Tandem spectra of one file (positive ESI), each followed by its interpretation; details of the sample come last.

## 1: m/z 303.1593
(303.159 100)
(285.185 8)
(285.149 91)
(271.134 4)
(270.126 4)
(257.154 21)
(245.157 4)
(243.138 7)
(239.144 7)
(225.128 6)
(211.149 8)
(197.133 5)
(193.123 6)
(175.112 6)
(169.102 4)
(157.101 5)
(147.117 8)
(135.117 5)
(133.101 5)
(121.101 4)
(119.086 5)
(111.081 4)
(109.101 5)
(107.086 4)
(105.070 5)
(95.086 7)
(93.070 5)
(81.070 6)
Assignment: Ion formula C18H23O4+; adduct and structure open. Eluted at 8.8 min.
Annotated peaks: 303.159 = C18H23O4+ precursor; 285.149 = C18H21O3+ (loss of H2O); 271.134 = C17H19O3+ (loss of CH4O); 257.154 = C17H21O2+ (loss of CH2O2); 243.138 = C16H19O2+ (loss of C2H4O2); 239.144 = C17H19O+ (loss of CH2O2 + H2O); 225.128 = C16H17O+ (loss of C2H6O3); 211.149 = C16H19+ (loss of C2H4O4); 197.133 = C15H17+ (loss of C3H6O4); 193.123 = C12H17O2+ (loss of C6H6O2); 175.112 = C12H15O+ (loss of C6H8O3); 169.102 = C13H13+ (loss of C5H10O4); 157.101 = C12H13+ (loss of C6H10O4); 147.117 = C11H15+ (loss of C7H8O4); 135.117 = C10H15+ (loss of C8H8O4); 121.101 = C9H13+ (loss of C9H10O4); 119.086 = C9H11+ (loss of C9H12O4); 111.081 = C7H11O+ (loss of C11H12O3); 109.101 = C8H13+ (loss of C10H10O4); 107.086 = C8H11+ (loss of C10H12O4); 105.070 = C8H9+ (loss of C10H14O4); 95.086 = C7H11+; 93.070 = C7H9+; 81.070 = C6H9+

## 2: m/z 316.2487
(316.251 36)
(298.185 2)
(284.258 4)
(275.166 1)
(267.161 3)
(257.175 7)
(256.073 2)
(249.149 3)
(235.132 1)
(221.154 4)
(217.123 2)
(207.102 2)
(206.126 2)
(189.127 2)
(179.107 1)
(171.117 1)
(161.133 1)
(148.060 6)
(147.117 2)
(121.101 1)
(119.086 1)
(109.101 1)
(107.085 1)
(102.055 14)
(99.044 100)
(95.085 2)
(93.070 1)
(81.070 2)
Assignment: Ion formula C17H34NO4+; adduct and structure open. Eluted at 8.9 min.
Annotated peaks: 316.251 = C17H34NO4+ precursor; 257.175 = C14H25O4+ (loss of C3H9N); 148.060 = C5H10NO4+ (loss of C12H24); 102.055 = C4H8NO2+; 99.044 = C5H7O2+

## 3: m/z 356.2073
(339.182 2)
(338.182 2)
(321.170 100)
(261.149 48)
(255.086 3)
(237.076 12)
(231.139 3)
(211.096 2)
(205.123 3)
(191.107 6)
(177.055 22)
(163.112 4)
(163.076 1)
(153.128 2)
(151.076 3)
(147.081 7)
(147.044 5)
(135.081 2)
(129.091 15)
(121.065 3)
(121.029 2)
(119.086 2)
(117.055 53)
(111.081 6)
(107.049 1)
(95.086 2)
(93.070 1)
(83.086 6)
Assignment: Ion formula C18H30NO6+; adduct and structure open. Eluted at 8.9 min.
Annotated peaks: 321.170 = C18H25O5+ (loss of H2O + NH3); 261.149 = C16H21O3+ (loss of C2H9NO3); 191.107 = C12H15O2+ (loss of C6H15NO4); 177.055 = C10H9O3+ (loss of C8H21NO3); 147.081 = C10H11O+; 147.044 = C9H7O2+; 129.091 = C7H13O2+; 117.055 = C5H9O3+; 111.081 = C7H11O+; 83.086 = C6H11+

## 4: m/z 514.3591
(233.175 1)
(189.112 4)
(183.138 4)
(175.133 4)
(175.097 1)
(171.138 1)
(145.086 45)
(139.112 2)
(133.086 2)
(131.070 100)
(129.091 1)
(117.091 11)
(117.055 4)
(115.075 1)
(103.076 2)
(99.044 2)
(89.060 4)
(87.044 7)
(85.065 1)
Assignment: C24H52NO10+; most likely C24H48O10 as [M+NH4]+. No structure assigned. Class: Organooxygen compounds. Eluted at 8.5 min.
Candidates for C24H48O10 [M+NH4]+, with the chance of each: CC(O)COC(C)COC(C)COC(C)COC(C)COC(C)COC(C)COC(C)C(=O)O (in silico), p=0.13; CC(O)COC(C)COC(C)COC(C)COC(C)COC(C)COC(C)COCCC(=O)O, p=0.10; CC(O)COC(C)COC(C)COC(C)C(=O)OC(C)COC(C)COC(C)COC(C)CO, p=0.04; not listed, p=0.73
Annotated peaks: 183.138 = C11H19O2+; 175.133 = C9H19O3+; 145.086 = C7H13O3+; 131.070 = C6H11O3+; 117.091 = C6H13O2+; 117.055 = C5H9O3+; 87.044 = C4H7O2+

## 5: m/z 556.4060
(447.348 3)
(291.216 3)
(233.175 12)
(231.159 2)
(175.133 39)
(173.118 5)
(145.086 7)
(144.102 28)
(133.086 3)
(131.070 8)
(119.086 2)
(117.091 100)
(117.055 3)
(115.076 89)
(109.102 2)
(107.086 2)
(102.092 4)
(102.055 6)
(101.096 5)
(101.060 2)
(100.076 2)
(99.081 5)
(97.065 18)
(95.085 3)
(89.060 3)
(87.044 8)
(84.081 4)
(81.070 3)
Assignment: Ion formula C27H58NO10+; adduct and structure open. Eluted at 8.7 min.
Annotated peaks: 233.175 = C12H25O4+; 175.133 = C9H19O3+; 173.118 = C9H17O3+; 145.086 = C7H13O3+; 131.070 = C6H11O3+; 117.091 = C6H13O2+; 115.076 = C6H11O2+; 101.096 = C6H13O+; 99.081 = C6H11O+; 97.065 = C6H9O+; 87.044 = C4H7O2+

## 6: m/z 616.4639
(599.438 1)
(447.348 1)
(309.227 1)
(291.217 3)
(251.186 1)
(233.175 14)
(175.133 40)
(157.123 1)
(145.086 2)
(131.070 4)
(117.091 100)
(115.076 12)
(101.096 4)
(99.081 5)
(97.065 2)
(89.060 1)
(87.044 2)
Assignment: PPG (10), CC(O)COC(C)COC(C)COC(C)COC(C)COC(C)COC(C)COC(C)COC(C)COC(C)CO or a close isomer (C30H62O11, [M+NH4]+). Class: Organooxygen compounds. Eluted at 9.0 min.
Candidates for C30H62O11 [M+NH4]+, with the chance of each: PPG (10), CC(O)COC(C)COC(C)COC(C)COC(C)COC(C)COC(C)COC(C)COC(C)COC(C)CO, p=0.48; CC(O)COC(C)COC(C)COC(C)COC(C)COCC(C)OCC(C)OCC(C)OCC(C)OCC(C)O, p=0.10; not listed, p=0.42
Annotated peaks: 233.175 = C12H25O4+; 175.133 = C9H19O3+; 117.091 = C6H13O2+; 115.076 = C6H11O2+; 99.081 = C6H11O+

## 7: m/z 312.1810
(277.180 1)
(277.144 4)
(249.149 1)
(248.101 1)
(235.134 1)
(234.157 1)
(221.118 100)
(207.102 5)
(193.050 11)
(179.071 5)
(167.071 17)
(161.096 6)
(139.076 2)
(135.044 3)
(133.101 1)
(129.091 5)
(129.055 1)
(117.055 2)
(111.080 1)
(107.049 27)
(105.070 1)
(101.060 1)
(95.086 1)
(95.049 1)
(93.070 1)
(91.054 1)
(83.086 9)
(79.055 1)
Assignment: C16H26NO5+; most likely C16H22O5 as [M+NH4]+. No structure assigned. Class: Benzene and substituted derivatives. Eluted at 8.6 min.
Annotated peaks: 221.118 = C13H17O3+ (loss of C3H9NO2); 207.102 = C12H15O3+ (loss of C4H11NO2); 179.071 = C10H11O3+ (loss of C6H15NO2); 167.071 = C9H11O3+ (loss of C7H15NO2); 161.096 = C11H13O+ (loss of C5H13NO4); 129.091 = C7H13O2+ (loss of C9H13NO3); 107.049 = C7H7O+; 83.086 = C6H11+

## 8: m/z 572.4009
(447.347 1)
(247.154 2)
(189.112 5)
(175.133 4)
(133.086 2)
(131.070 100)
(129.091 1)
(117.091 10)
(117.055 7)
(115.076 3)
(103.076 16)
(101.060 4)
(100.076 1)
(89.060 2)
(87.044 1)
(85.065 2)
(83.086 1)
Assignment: C27H58NO11+; most likely C27H54O11 as [M+NH4]+. No structure assigned. Class: Organooxygen compounds. Eluted at 8.6 min.
Candidates for C27H54O11 [M+NH4]+, with the chance of each: CC(O)COC(C)COC(C)COC(C)COC(C)COC(C)COC(C)COC(C)COC(C)C(=O)O (in silico), p=0.21; CC(O)COC(C)COC(C)COC(C)C(=O)OC(C)COC(C)COC(C)COC(C)COC(C)CO, p=0.06; CC(O)COC(C)COC(C)COC(C)COC(C)COC(C)COC(C)COC(C)COCCC(=O)O, p=0.04; not listed, p=0.69
Annotated peaks: 189.112 = C9H17O4+; 175.133 = C9H19O3+; 131.070 = C6H11O3+; 117.091 = C6H13O2+; 117.055 = C5H9O3+; 103.076 = C5H11O2+

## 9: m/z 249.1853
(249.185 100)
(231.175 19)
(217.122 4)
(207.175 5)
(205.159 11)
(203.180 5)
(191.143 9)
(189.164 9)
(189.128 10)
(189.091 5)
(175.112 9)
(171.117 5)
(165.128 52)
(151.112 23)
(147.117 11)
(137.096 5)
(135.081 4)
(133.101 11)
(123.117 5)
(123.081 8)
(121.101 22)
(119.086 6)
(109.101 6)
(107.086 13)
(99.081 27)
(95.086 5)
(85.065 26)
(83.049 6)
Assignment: Ion formula C16H25O2+; adduct and structure open. Eluted at 8.5 min.
Annotated peaks: 249.185 = C16H25O2+ precursor; 231.175 = C16H23O+ (loss of H2O); 207.175 = C14H23O+ (loss of C2H2O); 205.159 = C14H21O+ (loss of C2H4O); 203.180 = C15H23+ (loss of CH2O2); 191.143 = C13H19O+ (loss of C3H6O); 189.164 = C14H21+ (loss of C2H4O2); 189.128 = C13H17O+ (loss of C3H8O); 175.112 = C12H15O+ (loss of C4H10O); 171.117 = C13H15+ (loss of C3H10O2); 165.128 = C11H17O+ (loss of C5H8O); 151.112 = C10H15O+ (loss of C6H10O); 147.117 = C11H15+ (loss of C5H10O2); 137.096 = C9H13O+ (loss of C7H12O); 135.081 = C9H11O+ (loss of C7H14O); 123.117 = C9H15+ (loss of C7H10O2); 123.081 = C8H11O+ (loss of C8H14O); 121.101 = C9H13+ (loss of C7H12O2); 119.086 = C9H11+ (loss of C7H14O2); 109.101 = C8H13+ (loss of C8H12O2); 107.086 = C8H11+ (loss of C8H14O2); 99.081 = C6H11O+ (loss of C10H14O); 95.086 = C7H11+ (loss of C9H14O2); 85.065 = C5H9O+ (loss of C11H16O); 83.049 = C5H7O+ (loss of C11H18O)

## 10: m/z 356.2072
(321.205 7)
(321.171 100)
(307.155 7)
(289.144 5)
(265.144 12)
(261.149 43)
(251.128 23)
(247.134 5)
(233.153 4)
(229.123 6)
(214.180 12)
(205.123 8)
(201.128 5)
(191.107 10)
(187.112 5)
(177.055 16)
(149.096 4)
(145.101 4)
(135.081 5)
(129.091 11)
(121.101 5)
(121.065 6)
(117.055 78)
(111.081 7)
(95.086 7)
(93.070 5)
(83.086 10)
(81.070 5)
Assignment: C18H30NO6+; most likely C18H26O6 as [M+NH4]+. No structure assigned. Eluted at 8.8 min.
Annotated peaks: 321.171 = C18H25O5+ (loss of H2O + NH3); 307.155 = C17H23O5+ (loss of CH7NO); 289.144 = C17H21O4+ (loss of CH9NO2); 265.144 = C15H21O4+ (loss of C3H9NO2); 261.149 = C16H21O3+ (loss of C2H9NO3); 251.128 = C14H19O4+ (loss of C4H11NO2); 233.153 = C15H21O2+ (loss of C3H9NO4); 229.123 = C15H17O2+ (loss of C3H13NO4); 214.180 = C12H24NO2+ (loss of C6H6O4); 205.123 = C13H17O2+ (loss of C5H13NO4); 191.107 = C12H15O2+ (loss of C6H15NO4); 187.112 = C13H15O+ (loss of C5H15NO5); 177.055 = C10H9O3+ (loss of C8H21NO3); 149.096 = C10H13O+; 145.101 = C11H13+; 135.081 = C9H11O+; 129.091 = C7H13O2+; 121.101 = C9H13+; 121.065 = C8H9O+; 117.055 = C5H9O3+; 111.081 = C7H11O+; 95.086 = C7H11+; 93.070 = C7H9+; 83.086 = C6H11+; 81.070 = C6H9+

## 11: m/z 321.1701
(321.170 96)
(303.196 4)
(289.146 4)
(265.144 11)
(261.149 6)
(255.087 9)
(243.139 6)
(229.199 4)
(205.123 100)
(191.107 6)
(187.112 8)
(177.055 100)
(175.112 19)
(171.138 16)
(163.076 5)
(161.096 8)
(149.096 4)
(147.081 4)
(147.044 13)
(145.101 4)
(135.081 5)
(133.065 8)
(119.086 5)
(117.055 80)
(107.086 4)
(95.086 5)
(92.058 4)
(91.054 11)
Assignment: Ion formula C18H25O5+; adduct and structure open. Eluted at 8.7 min.
Annotated peaks: 321.170 = C18H25O5+ precursor; 265.144 = C15H21O4+ (loss of C3H4O); 261.149 = C16H21O3+ (loss of C2H4O2); 205.123 = C13H17O2+ (loss of C5H8O3); 191.107 = C12H15O2+ (loss of C6H10O3); 187.112 = C13H15O+ (loss of C5H10O4); 177.055 = C10H9O3+ (loss of C8H16O2); 175.112 = C12H15O+ (loss of C6H10O4); 171.138 = C10H19O2+ (loss of C8H6O3); 163.076 = C10H11O2+ (loss of C8H14O3); 161.096 = C11H13O+ (loss of C7H12O4); 149.096 = C10H13O+ (loss of C8H12O4); 147.081 = C10H11O+ (loss of C8H14O4); 147.044 = C9H7O2+ (loss of C9H18O3); 135.081 = C9H11O+ (loss of C9H14O4); 133.065 = C9H9O+ (loss of C9H16O4); 119.086 = C9H11+; 117.055 = C5H9O3+; 107.086 = C8H11+; 95.086 = C7H11+; 91.054 = C7H7+

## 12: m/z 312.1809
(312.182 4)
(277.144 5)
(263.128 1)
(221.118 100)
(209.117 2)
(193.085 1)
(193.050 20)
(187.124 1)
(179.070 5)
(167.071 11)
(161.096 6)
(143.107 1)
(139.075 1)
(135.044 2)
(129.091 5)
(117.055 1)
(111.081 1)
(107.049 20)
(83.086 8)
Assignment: C16H26NO5+; most likely C16H22O5 as [M+NH4]+. No structure assigned. Class: Benzene and substituted derivatives. Eluted at 8.9 min.
Annotated peaks: 312.182 = C16H26NO5+ precursor; 277.144 = C16H21O4+ (loss of H2O + NH3); 221.118 = C13H17O3+ (loss of C3H9NO2); 179.070 = C10H11O3+ (loss of C6H15NO2); 167.071 = C9H11O3+ (loss of C7H15NO2); 161.096 = C11H13O+ (loss of C5H13NO4); 129.091 = C7H13O2+ (loss of C9H13NO3); 107.049 = C7H7O+; 83.086 = C6H11+

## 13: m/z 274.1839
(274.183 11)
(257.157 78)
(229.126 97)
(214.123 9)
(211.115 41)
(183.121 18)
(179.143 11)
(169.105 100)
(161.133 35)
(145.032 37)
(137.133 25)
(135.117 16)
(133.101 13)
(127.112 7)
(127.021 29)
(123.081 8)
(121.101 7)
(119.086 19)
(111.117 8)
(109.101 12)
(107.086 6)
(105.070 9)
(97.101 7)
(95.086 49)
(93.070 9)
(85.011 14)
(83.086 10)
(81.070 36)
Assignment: Ion formula C14H28NO2S+; adduct and structure open. Eluted at 8.4 min.
Annotated peaks: 274.183 = C14H28NO2S+ precursor; 257.157 = C14H25O2S+ (loss of NH3); 229.126 = C12H21O2S+ (loss of C2H7N); 211.115 = C12H19OS+ (loss of C2H9NO); 183.121 = C11H19S+ (loss of C3H9NO2); 179.143 = C12H19O+ (loss of C2H9NOS); 169.105 = C10H17S+ (loss of C4H11NO2); 161.133 = C12H17+ (loss of C2H11NO2S); 145.032 = C6H9O2S+ (loss of C8H19N); 137.133 = C10H17+ (loss of C4H11NO2S); 135.117 = C10H15+ (loss of C4H13NO2S); 127.112 = C8H15O+ (loss of C6H13NOS); 127.021 = C6H7OS+ (loss of C8H21NO); 123.081 = C8H11O+ (loss of C6H17NOS); 121.101 = C9H13+ (loss of C5H15NO2S); 119.086 = C9H11+ (loss of C5H17NO2S); 111.117 = C8H15+ (loss of C6H13NO2S); 109.101 = C8H13+ (loss of C6H15NO2S); 107.086 = C8H11+ (loss of C6H17NO2S); 105.070 = C8H9+ (loss of C6H19NO2S); 97.101 = C7H13+ (loss of C7H15NO2S); 95.086 = C7H11+ (loss of C7H17NO2S); 93.070 = C7H9+ (loss of C7H19NO2S); 85.011 = C4H5S+ (loss of C10H23NO2); 83.086 = C6H11+ (loss of C8H17NO2S); 81.070 = C6H9+ (loss of C8H19NO2S)

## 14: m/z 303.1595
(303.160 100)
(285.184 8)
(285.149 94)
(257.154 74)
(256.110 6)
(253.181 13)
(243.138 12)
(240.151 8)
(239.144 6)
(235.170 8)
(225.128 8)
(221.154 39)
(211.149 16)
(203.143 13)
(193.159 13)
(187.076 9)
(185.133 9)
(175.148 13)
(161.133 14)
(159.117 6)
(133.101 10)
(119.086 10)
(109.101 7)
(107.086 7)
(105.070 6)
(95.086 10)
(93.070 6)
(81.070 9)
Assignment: Ion formula C18H23O4+; adduct and structure open. Eluted at 9.0 min.
Annotated peaks: 303.160 = C18H23O4+ precursor; 285.149 = C18H21O3+ (loss of H2O); 257.154 = C17H21O2+ (loss of CH2O2); 243.138 = C16H19O2+ (loss of C2H4O2); 225.128 = C16H17O+ (loss of C2H6O3); 221.154 = C14H21O2+ (loss of C4H2O2); 211.149 = C16H19+ (loss of C2H4O4); 203.143 = C14H19O+ (loss of C4H4O3); 187.076 = C12H11O2+ (loss of C6H12O2); 185.133 = C14H17+ (loss of C4H6O4); 175.148 = C13H19+ (loss of C5H4O4); 161.133 = C12H17+ (loss of C6H6O4); 159.117 = C12H15+ (loss of C6H8O4); 119.086 = C9H11+ (loss of C9H12O4); 109.101 = C8H13+ (loss of C10H10O4); 107.086 = C8H11+ (loss of C10H12O4); 105.070 = C8H9+ (loss of C10H14O4); 95.086 = C7H11+; 93.070 = C7H9+; 81.070 = C6H9+

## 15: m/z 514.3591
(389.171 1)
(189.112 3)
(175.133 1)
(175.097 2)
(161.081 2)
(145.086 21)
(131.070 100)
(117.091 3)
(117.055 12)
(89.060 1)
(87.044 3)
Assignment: C24H52NO10+; most likely C24H48O10 as [M+NH4]+. No structure assigned. Class: Organooxygen compounds. Eluted at 8.6 min.
Candidates for C24H48O10 [M+NH4]+, with the chance of each: CC(O)COC(C)COC(C)COC(C)COC(C)COC(C)COC(C)COC(C)C(=O)O (in silico), p=0.13; CC(O)COC(C)COC(C)COC(C)COC(C)COC(C)COC(C)COCCC(=O)O, p=0.10; CC(O)COC(C)COC(C)COC(C)C(=O)OC(C)COC(C)COC(C)COC(C)CO, p=0.04; not listed, p=0.73
Annotated peaks: 145.086 = C7H13O3+; 131.070 = C6H11O3+; 117.055 = C5H9O3+

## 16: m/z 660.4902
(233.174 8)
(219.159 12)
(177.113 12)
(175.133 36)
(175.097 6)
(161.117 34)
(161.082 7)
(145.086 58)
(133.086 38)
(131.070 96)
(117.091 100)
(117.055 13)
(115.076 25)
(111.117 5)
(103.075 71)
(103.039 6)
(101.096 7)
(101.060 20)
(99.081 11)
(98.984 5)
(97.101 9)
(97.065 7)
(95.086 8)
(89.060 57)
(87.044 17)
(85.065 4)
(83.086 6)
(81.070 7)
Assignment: C32H70NO12+; most likely C32H66O12 as [M+NH4]+. No structure assigned. Eluted at 8.9 min.
Annotated peaks: 233.174 = C12H25O4+; 219.159 = C11H23O4+; 177.113 = C8H17O4+; 175.133 = C9H19O3+; 175.097 = C8H15O4+; 161.117 = C8H17O3+; 161.082 = C7H13O4+; 145.086 = C7H13O3+; 131.070 = C6H11O3+; 117.091 = C6H13O2+; 117.055 = C5H9O3+; 115.076 = C6H11O2+; 111.117 = C8H15+; 103.075 = C5H11O2+; 103.039 = C4H7O3+; 101.096 = C6H13O+; 101.060 = C5H9O2+; 99.081 = C6H11O+; 97.101 = C7H13+; 97.065 = C6H9O+; 95.086 = C7H11+; 89.060 = C4H9O2+; 87.044 = C4H7O2+; 85.065 = C5H9O+; 83.086 = C6H11+; 81.070 = C6H9+

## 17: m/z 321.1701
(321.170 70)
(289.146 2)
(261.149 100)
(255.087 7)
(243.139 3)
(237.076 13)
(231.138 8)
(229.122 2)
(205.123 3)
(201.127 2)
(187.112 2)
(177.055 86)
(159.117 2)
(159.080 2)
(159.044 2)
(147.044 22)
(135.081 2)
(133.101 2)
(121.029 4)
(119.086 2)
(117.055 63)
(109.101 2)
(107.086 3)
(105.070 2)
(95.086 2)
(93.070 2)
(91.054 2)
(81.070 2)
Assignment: Ion formula C18H25O5+; adduct and structure open. Eluted at 8.8 min.
Annotated peaks: 321.170 = C18H25O5+ precursor; 261.149 = C16H21O3+ (loss of C2H4O2); 237.076 = C12H13O5+ (loss of C6H12); 231.138 = C15H19O2+ (loss of C3H6O3); 177.055 = C10H9O3+ (loss of C8H16O2); 147.044 = C9H7O2+ (loss of C9H18O3); 117.055 = C5H9O3+

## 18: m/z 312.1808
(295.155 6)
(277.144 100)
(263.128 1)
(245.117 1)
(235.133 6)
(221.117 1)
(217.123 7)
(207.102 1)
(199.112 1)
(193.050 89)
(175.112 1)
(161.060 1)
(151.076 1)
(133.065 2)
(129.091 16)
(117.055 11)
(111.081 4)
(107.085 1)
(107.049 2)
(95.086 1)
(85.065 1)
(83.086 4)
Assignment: C16H26NO5+; most likely C16H22O5 as [M+NH4]+. No structure assigned. Eluted at 8.7 min.
Annotated peaks: 295.155 = C16H23O5+ (loss of NH3); 277.144 = C16H21O4+ (loss of H2O + NH3); 235.133 = C14H19O3+ (loss of C2H7NO2); 217.123 = C14H17O2+ (loss of C2H9NO3); 129.091 = C7H13O2+ (loss of C9H13NO3); 117.055 = C5H9O3+ (loss of C11H17NO2); 111.081 = C7H11O+; 83.086 = C6H11+

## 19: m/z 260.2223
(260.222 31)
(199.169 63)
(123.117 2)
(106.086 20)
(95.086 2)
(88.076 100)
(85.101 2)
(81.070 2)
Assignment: C14H30NO3+; most likely C14H29NO3 as [M+H]+. No structure assigned. Class: Fatty Acyls. Eluted at 8.7 min.
Candidates for C14H29NO3 [M+H]+, with the chance of each: N,N-bis(2-hydroxyethyl)decanamide, CCCCCCCCCC(=O)N(CCO)CCO, p=0.30; 2-(2-hydroxyethylamino)ethyl decanoate, CCCCCCCCCC(=O)OCCNCCO, p=0.09; not listed, p=0.61
Annotated peaks: 260.222 = C14H30NO3+ precursor; 199.169 = C12H23O2+ (loss of C2H7NO); 106.086 = C4H12NO2+ (loss of C10H18O); 88.076 = C4H10NO+ (loss of C10H20O2)

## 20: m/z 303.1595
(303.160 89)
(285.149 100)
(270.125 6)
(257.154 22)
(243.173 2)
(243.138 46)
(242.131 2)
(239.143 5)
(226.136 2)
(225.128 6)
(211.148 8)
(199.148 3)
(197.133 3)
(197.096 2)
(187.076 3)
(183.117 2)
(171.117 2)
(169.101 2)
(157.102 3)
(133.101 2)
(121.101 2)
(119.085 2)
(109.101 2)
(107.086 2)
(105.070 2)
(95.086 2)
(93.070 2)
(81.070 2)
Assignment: Ion formula C18H23O4+; adduct and structure open. Eluted at 8.9 min.
Annotated peaks: 303.160 = C18H23O4+ precursor; 285.149 = C18H21O3+ (loss of H2O); 257.154 = C17H21O2+ (loss of CH2O2); 243.138 = C16H19O2+ (loss of C2H4O2); 239.143 = C17H19O+ (loss of CH2O2 + H2O); 225.128 = C16H17O+ (loss of C2H6O3); 211.148 = C16H19+ (loss of C2H4O4)

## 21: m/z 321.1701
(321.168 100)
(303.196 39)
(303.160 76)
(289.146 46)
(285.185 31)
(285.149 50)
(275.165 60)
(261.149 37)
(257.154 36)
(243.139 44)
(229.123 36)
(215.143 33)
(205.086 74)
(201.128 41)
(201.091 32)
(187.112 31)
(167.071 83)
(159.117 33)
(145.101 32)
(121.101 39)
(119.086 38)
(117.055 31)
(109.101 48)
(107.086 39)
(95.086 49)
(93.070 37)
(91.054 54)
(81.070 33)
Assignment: Not annotated. Eluted at 8.5 min.

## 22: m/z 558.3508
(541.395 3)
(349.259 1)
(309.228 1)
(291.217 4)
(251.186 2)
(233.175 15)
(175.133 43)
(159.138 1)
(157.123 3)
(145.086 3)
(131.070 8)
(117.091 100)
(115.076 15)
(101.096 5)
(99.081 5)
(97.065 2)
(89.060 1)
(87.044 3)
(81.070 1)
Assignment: C25H52NO12+; most likely C25H48O12 as [M+NH4]+. No structure assigned. Class: Carboxylic acids and derivatives. Eluted at 8.4 min.
Annotated peaks: 291.217 = C15H31O5+; 233.175 = C12H25O4+; 175.133 = C9H19O3+; 131.070 = C6H11O3+; 117.091 = C6H13O2+; 115.076 = C6H11O2+; 101.096 = C6H13O+; 99.081 = C6H11O+

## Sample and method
Source given for the study: environmental samples
Instrument: Q Exactive
This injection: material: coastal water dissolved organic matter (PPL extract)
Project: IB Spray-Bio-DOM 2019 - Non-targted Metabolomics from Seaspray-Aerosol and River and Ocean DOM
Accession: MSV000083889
